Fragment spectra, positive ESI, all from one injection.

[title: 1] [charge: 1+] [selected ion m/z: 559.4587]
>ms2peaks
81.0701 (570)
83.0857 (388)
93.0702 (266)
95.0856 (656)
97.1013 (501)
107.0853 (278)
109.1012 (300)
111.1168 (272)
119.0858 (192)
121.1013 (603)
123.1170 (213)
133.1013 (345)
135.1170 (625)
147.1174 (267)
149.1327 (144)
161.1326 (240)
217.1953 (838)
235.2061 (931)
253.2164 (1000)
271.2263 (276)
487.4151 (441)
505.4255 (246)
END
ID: Likely formula C32H62O7 ([M+H]+, ion C32H63O7+). tR 5.2 min.
Fragment ions: 81.0701 = C6H9+; 83.0857 = C6H11+; 93.0702 = C7H9+; 95.0856 = C7H11+; 97.1013 = C7H13+; 107.0853 = C8H11+; 109.1012 = C8H13+; 111.1168 = C8H15+; 119.0858 = C9H11+; 121.1013 = C9H13+; 123.1170 = C9H15+; 133.1013 = C10H13+; 135.1170 = C10H15+; 147.1174 = C11H15+; 149.1327 = C11H17+; 161.1326 = C12H17+; 217.1953 = C16H25+; 235.2061 = C16H27O+; 253.2164 = C16H29O2+; 271.2263 = C16H31O3+; 487.4151 = C32H55O3+; 505.4255 = C32H57O4+
Possible structures for C32H62O7 [M+H]+ (probability): O=C(O)CCCCCCCCC(O)CCCCCCOC(=O)CCCCCCCCC(O)CCCCCCO 17%; O=C(O)CCCCCCCCC(CCCCCCO)OC(=O)CCCCCCCCC(O)CCCCCCO 6%; none of these 77%

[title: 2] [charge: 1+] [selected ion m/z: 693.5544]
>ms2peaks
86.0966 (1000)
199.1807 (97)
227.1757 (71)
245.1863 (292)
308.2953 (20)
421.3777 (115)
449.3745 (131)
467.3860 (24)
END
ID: Likely formula C39H72N4O6 ([M+H]+, ion C39H73N4O6+). tR 6.1 min.
Fragment ions: 86.0966 = C5H12N+; 199.1807 = C11H23N2O+; 227.1757 = C12H23N2O2+; 245.1863 = C12H25N2O3+; 421.3777 = C26H49N2O2+; 449.3745 = C27H49N2O3+

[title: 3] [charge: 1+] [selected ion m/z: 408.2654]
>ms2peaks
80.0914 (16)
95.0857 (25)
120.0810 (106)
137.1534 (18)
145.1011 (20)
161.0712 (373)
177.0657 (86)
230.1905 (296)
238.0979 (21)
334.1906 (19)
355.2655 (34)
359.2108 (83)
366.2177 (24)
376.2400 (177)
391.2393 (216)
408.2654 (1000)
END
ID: Ion formula C25H34N3O2+; adduct and structure open. tR 4.9 min.
Fragment ions: 95.0857 = C7H11+; 120.0810 = C8H10N+; 145.1011 = C11H13+; 161.0712 = C9H9N2O+; 177.0657 = C9H9N2O2+; 230.1905 = C16H24N+; 238.0979 = C14H12N3O+; 334.1906 = C21H24N3O+; 359.2108 = C24H27N2O+; 366.2177 = C22H28N3O2+; 376.2400 = C24H30N3O+; 391.2393 = C25H31N2O2+; 408.2654 = C25H34N3O2+ (precursor)

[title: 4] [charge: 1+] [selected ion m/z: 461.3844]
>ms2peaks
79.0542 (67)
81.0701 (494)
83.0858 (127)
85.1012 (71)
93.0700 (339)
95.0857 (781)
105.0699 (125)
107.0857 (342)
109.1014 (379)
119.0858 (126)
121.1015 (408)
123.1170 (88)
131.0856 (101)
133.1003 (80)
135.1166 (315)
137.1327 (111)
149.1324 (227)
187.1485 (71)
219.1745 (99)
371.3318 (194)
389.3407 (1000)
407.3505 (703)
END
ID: Likely formula C26H52O6 ([M+H]+, ion C26H53O6+). tR 5.0 min.
Fragment ions: 79.0542 = C6H7+; 81.0701 = C6H9+; 83.0858 = C6H11+; 85.1012 = C6H13+; 93.0700 = C7H9+; 95.0857 = C7H11+; 105.0699 = C8H9+; 107.0857 = C8H11+; 109.1014 = C8H13+; 119.0858 = C9H11+; 121.1015 = C9H13+; 123.1170 = C9H15+; 131.0856 = C10H11+; 135.1166 = C10H15+; 137.1327 = C10H17+; 149.1324 = C11H17+; 187.1485 = C14H19+; 219.1745 = C15H23O+; 371.3318 = C26H43O+; 389.3407 = C26H45O2+; 407.3505 = C26H47O3+
Possible structures for C26H52O6 [M+H]+ (probability): 2,16,17,21-tetrahydroxyhexacosanoic acid, CCCCCC(O)CCCC(O)C(O)CCCCCCCCCCCCCC(O)C(=O)O 11%; [1,2,2,3,3-pentakis(hydroxymethyl)cycloicosyl]methanol, OCC1(CO)CCCCCCCCCCCCCCCCCC(CO)(CO)C1(CO)CO 3%; none of these 86%

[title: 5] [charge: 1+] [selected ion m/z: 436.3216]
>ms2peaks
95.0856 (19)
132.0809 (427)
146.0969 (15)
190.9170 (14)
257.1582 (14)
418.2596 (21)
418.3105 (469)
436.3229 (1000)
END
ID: Likely formula C29H41NO2 ([M+H]+, ion C29H42NO2+). tR 4.7 min.
Fragment ions: 95.0856 = C7H11+; 132.0809 = C9H10N+; 418.3105 = C29H40NO+; 436.3229 = C29H42NO2+ (precursor)
Possible structures for C29H41NO2 [M+H]+ (probability): CC(=O)C1C(c2ccc(N(C)C)cc2)CC2C3CC=C4CC(O)CCC4(C)C3CCC21C 12%; CN(C)c1ccc(C2CC3(C)C(CCC3(O)C=CCO)C3CCC4=CCCCC4C23)cc1 5%; none of these 83%

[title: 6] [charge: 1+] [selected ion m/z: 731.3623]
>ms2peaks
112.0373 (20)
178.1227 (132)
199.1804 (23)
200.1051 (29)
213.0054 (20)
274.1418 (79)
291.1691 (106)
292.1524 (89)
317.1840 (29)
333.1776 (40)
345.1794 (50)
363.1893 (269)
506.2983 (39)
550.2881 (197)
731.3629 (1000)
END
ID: No annotation. tR 4.7 min.

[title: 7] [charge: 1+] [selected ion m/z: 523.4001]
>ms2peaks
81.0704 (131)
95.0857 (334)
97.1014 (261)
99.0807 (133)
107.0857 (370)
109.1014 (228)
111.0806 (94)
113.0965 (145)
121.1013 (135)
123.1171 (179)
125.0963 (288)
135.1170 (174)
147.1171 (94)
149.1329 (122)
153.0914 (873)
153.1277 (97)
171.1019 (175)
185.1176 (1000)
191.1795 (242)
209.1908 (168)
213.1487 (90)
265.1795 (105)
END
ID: Formula only (level 4): C31H54O6, [M+H]+. tR 5.8 min.
Fragment ions: 81.0704 = C6H9+; 95.0857 = C7H11+; 97.1014 = C7H13+; 99.0807 = C6H11O+; 107.0857 = C8H11+; 109.1014 = C8H13+; 111.0806 = C7H11O+; 113.0965 = C7H13O+; 121.1013 = C9H13+; 123.1171 = C9H15+; 125.0963 = C8H13O+; 135.1170 = C10H15+; 147.1171 = C11H15+; 149.1329 = C11H17+; 153.0914 = C9H13O2+; 153.1277 = C10H17O+; 171.1019 = C9H15O3+; 185.1176 = C10H17O3+; 191.1795 = C14H23+; 209.1908 = C14H25O+; 213.1487 = C12H21O3+; 265.1795 = C16H25O3+

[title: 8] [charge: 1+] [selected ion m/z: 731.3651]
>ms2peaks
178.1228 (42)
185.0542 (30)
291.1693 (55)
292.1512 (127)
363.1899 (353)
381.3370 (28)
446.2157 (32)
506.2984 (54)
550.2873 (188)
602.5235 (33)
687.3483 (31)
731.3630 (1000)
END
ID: No confident match or formula. tR 4.8 min.

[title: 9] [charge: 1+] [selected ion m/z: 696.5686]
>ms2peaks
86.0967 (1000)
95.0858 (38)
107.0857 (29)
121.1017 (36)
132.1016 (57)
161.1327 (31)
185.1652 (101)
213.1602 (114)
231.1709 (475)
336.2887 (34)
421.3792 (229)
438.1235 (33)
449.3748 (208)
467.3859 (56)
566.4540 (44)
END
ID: Likely formula C38H70N4O6 ([M+NH4]+, ion C38H74N5O6+). tR 6.0 min.
Fragment ions: 86.0967 = C5H12N+; 132.1016 = C6H14NO2+; 185.1652 = C10H21N2O+; 213.1602 = C11H21N2O2+; 231.1709 = C11H23N2O3+; 421.3792 = C26H49N2O2+; 449.3748 = C27H49N2O3+; 467.3859 = C27H51N2O4+; 566.4540 = C32H60N3O5+

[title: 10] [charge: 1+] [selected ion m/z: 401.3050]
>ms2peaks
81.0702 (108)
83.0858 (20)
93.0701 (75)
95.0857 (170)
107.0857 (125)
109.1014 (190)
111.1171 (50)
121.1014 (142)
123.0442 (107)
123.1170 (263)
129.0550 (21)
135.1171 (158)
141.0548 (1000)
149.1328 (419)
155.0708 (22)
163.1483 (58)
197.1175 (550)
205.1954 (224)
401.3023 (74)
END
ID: Ion formula C26H41O3+; adduct and structure open. tR 5.8 min.
Fragment ions: 81.0702 = C6H9+; 93.0701 = C7H9+; 95.0857 = C7H11+; 107.0857 = C8H11+; 109.1014 = C8H13+; 111.1171 = C8H15+; 121.1014 = C9H13+; 123.0442 = C7H7O2+; 123.1170 = C9H15+; 135.1171 = C10H15+; 141.0548 = C7H9O3+; 149.1328 = C11H17+; 163.1483 = C12H19+; 197.1175 = C11H17O3+; 205.1954 = C15H25+; 401.3023 = C26H41O3+ (precursor)

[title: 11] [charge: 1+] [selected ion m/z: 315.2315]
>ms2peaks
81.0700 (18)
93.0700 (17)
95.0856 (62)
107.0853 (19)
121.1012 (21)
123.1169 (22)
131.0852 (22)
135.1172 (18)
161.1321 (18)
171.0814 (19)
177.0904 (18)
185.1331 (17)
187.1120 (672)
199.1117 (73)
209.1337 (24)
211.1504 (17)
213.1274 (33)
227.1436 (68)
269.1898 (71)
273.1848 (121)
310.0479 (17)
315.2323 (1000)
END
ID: Ion formula C21H31O2+; adduct and structure open. tR 5.6 min.
Fragment ions: 95.0856 = C7H11+; 187.1120 = C13H15O+; 199.1117 = C14H15O+; 213.1274 = C15H17O+; 227.1436 = C16H19O+; 269.1898 = C19H25O+; 273.1848 = C18H25O2+; 315.2323 = C21H31O2+ (precursor)

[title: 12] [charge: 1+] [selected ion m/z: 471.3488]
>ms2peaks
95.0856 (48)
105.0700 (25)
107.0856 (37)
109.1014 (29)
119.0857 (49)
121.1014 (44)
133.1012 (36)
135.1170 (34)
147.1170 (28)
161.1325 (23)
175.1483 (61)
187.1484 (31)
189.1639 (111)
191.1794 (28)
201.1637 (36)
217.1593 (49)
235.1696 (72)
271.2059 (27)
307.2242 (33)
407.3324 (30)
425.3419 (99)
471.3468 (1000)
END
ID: Formula C30H46O4, ion [M+H]+. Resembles enoxolone (CC1(C(=O)O)CCC2(C)CCC3(C)C(=CC(=O)C4C5(C)CCC(O)C(C)(C)C5CCC43C)C2C1) but not peak for peak; possibly an isomer. Alternative with the same formula: CC1(C(=O)O)CCC2(C)CCC3(C)C(=C2C1)CC(=O)C1C2(C)CCC(O)C(C)(C)C2CCC13C. tR 5.2 min.
Fragment ions: 95.0856 = C7H11+; 105.0700 = C8H9+; 107.0856 = C8H11+; 109.1014 = C8H13+; 119.0857 = C9H11+; 121.1014 = C9H13+; 133.1012 = C10H13+; 135.1170 = C10H15+; 147.1170 = C11H15+; 161.1325 = C12H17+; 175.1483 = C13H19+; 187.1484 = C14H19+; 189.1639 = C14H21+; 191.1794 = C14H23+; 201.1637 = C15H21+; 217.1593 = C15H21O+; 235.1696 = C15H23O2+; 271.2059 = C19H27O+; 407.3324 = C29H43O+; 425.3419 = C29H45O2+; 471.3468 = C30H47O4+ (precursor)

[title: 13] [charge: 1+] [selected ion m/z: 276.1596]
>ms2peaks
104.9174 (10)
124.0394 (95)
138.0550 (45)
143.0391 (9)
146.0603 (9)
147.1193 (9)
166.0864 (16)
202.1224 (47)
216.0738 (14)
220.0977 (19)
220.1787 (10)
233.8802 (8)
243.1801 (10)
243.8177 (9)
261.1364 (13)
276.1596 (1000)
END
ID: Ion formula C16H22NO3+; adduct and structure open. tR 5.1 min.
Fragment ions: 124.0394 = C6H6NO2+; 138.0550 = C7H8NO2+; 146.0603 = C9H8NO+; 166.0864 = C9H12NO2+; 202.1224 = C13H16NO+; 220.0977 = C12H14NO3+; 261.1364 = C15H19NO3+•; 276.1596 = C16H22NO3+ (precursor)

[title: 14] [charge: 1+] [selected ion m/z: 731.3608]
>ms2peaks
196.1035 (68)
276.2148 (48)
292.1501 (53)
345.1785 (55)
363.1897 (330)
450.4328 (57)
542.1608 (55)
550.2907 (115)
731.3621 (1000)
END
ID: Unknown. tR 4.8 min.

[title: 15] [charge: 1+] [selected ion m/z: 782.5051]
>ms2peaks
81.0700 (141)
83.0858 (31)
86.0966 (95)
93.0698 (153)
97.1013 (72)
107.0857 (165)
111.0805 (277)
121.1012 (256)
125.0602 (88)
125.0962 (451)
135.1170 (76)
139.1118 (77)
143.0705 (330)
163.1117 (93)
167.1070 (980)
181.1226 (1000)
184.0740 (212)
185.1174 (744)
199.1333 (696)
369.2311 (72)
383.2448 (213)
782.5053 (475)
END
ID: Ion formula C42H72NO12+; adduct and structure open. tR 6.0 min.
Fragment ions: 81.0700 = C6H9+; 93.0698 = C7H9+; 97.1013 = C7H13+; 107.0857 = C8H11+; 111.0805 = C7H11O+; 121.1012 = C9H13+; 125.0602 = C7H9O2+; 125.0962 = C8H13O+; 135.1170 = C10H15+; 139.1118 = C9H15O+; 143.0705 = C7H11O3+; 163.1117 = C11H15O+; 167.1070 = C10H15O2+; 181.1226 = C11H17O2+; 184.0740 = C9H12O4+•; 185.1174 = C10H17O3+; 199.1333 = C11H19O3+; 383.2448 = C21H35O6+; 782.5053 = C42H72NO12+ (precursor)

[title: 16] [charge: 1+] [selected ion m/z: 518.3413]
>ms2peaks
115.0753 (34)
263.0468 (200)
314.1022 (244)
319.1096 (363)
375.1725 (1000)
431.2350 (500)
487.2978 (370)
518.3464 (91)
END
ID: Not annotated. tR 5.5 min.

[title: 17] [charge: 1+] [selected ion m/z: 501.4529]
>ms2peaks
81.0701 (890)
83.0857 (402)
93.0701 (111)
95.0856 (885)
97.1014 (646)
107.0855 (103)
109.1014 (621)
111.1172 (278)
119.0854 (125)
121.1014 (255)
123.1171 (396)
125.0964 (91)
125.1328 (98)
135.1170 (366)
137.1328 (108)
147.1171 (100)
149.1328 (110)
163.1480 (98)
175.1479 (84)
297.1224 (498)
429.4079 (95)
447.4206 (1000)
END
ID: Likely formula C30H60O5 ([M+H]+, ion C30H61O5+). tR 5.6 min.
Fragment ions: 81.0701 = C6H9+; 83.0857 = C6H11+; 93.0701 = C7H9+; 95.0856 = C7H11+; 97.1014 = C7H13+; 107.0855 = C8H11+; 109.1014 = C8H13+; 111.1172 = C8H15+; 119.0854 = C9H11+; 121.1014 = C9H13+; 123.1171 = C9H15+; 125.0964 = C8H13O+; 125.1328 = C9H17+; 135.1170 = C10H15+; 137.1328 = C10H17+; 147.1171 = C11H15+; 149.1328 = C11H17+; 163.1480 = C12H19+; 175.1479 = C13H19+; 429.4079 = C30H53O+; 447.4206 = C30H55O2+
Possible structures for C30H60O5 [M+H]+ (probability): 15,28,30-trihydroxytriacontanoic acid, O=C(O)CCCCCCCCCCCCCC(O)CCCCCCCCCCCCC(O)CCO 6%; 2-[2,2,3,3-tetrakis(2-hydroxyethyl)cycloicosyl]ethanol, OCCC1CCCCCCCCCCCCCCCCCC(CCO)(CCO)C1(CCO)CCO 4%; none of these 90%

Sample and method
Species: Cucumis melo
MS platform: Q Exactive
Sample: treatment: Pseudomonas 1606; material: root
Title: bacterized plants
